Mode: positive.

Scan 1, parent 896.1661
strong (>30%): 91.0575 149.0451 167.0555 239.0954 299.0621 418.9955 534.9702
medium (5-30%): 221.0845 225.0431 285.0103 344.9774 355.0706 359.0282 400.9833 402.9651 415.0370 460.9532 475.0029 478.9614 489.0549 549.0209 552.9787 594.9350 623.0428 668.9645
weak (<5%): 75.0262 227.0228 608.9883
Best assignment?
Unknown. RT 12.1 min.

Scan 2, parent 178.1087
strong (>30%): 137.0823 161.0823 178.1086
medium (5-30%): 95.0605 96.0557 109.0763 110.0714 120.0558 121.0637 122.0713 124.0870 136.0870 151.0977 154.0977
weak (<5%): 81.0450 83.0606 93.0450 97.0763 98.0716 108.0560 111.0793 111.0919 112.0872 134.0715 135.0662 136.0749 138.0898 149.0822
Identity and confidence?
Ion formula C8H12N5+; adduct and structure open. RT 12.0 min.
Peaks: 95.0605 = C5H7N2+ (C3H5N3 lost); 96.0557 = C4H6N3+ (C4H6N2 lost); 109.0763 = C6H9N2+ (C2H3N3 lost); 110.0714 = C5H8N3+ (C3H4N2 lost); 120.0558 = C6H6N3+ (C2H6N2 lost); 122.0713 = C6H8N3+ (C2H4N2 lost); 124.0870 = C6H10N3+ (C2H2N2 lost); 135.0662 = C6H7N4+ (C2H5N lost); 136.0870 = C7H10N3+ (CH2N2 lost); 137.0823 = C6H9N4+ (C2H3N lost); 151.0977 = C7H11N4+ (HCN lost); 161.0823 = C8H9N4+ (NH3 lost); 178.1086 = precursor

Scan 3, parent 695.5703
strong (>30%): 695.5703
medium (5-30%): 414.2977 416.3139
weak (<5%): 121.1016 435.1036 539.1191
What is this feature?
No confident match or formula. RT 12.2 min.

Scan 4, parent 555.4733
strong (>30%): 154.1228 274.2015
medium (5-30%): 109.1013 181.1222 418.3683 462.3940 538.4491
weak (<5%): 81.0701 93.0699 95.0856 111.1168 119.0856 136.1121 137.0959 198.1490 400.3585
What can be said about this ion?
Ion formula C32H63N2O5+; adduct and structure open. RT 12.0 min.
Peaks: 109.1013 = C8H13+; 154.1228 = C9H16NO+; 181.1222 = C11H17O2+; 274.2015 = C14H28NO4+; 462.3940 = C29H52NO3+ (C3H11NO2 lost)

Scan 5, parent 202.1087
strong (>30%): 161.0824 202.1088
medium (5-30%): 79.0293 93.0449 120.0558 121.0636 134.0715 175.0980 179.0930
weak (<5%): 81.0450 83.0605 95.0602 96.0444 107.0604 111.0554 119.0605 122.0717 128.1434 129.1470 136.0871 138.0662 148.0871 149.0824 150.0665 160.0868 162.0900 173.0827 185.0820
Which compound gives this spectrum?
Ion formula C10H12N5+; adduct and structure open. RT 12.1 min.
Peaks: 79.0293 = C4H3N2+; 93.0449 = C5H5N2+; 120.0558 = C6H6N3+ (C4H6N2 lost); 134.0715 = C7H8N3+ (C3H4N2 lost); 161.0824 = C8H9N4+ (C2H3N lost); 175.0980 = C9H11N4+ (HCN lost); 202.1088 = precursor

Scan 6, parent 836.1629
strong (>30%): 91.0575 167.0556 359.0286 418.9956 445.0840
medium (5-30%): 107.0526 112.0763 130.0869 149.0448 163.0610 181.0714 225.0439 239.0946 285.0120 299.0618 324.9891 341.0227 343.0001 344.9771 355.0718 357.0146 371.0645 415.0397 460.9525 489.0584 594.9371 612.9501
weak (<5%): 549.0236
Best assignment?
Not annotated. RT 12.1 min.

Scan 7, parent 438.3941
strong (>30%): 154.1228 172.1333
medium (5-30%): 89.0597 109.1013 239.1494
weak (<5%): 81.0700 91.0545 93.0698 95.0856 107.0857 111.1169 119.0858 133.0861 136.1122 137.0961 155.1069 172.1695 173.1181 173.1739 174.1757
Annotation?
Likely formula C27H51NO3 ([M+H]+, ion C27H52NO3+). RT 12.0 min.
Ranked candidates for C27H51NO3 [M+H]+: CCCCCCCCCCCCCCCCCC(=O)NCC1(CC(=O)O)CCCCC1 (in silico), p=0.21; none of these, p=0.79
Peaks: 109.1013 = C8H13+; 137.0961 = C9H13O+; 154.1228 = C9H16NO+; 172.1333 = C9H18NO2+

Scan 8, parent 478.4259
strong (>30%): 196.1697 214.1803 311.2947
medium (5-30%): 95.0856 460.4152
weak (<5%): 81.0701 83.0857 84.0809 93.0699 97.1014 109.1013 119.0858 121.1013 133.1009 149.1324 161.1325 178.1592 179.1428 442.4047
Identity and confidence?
Ion formula C30H56NO3+; adduct and structure open. RT 12.1 min.
Peaks: 81.0701 = C6H9+; 95.0856 = C7H11+; 196.1697 = C12H22NO+; 214.1803 = C12H24NO2+; 311.2947 = C20H39O2+; 460.4152 = C30H54NO2+ (H2O lost)

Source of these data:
Source given for the study: environmental samples
MS platform: Q Exactive
Study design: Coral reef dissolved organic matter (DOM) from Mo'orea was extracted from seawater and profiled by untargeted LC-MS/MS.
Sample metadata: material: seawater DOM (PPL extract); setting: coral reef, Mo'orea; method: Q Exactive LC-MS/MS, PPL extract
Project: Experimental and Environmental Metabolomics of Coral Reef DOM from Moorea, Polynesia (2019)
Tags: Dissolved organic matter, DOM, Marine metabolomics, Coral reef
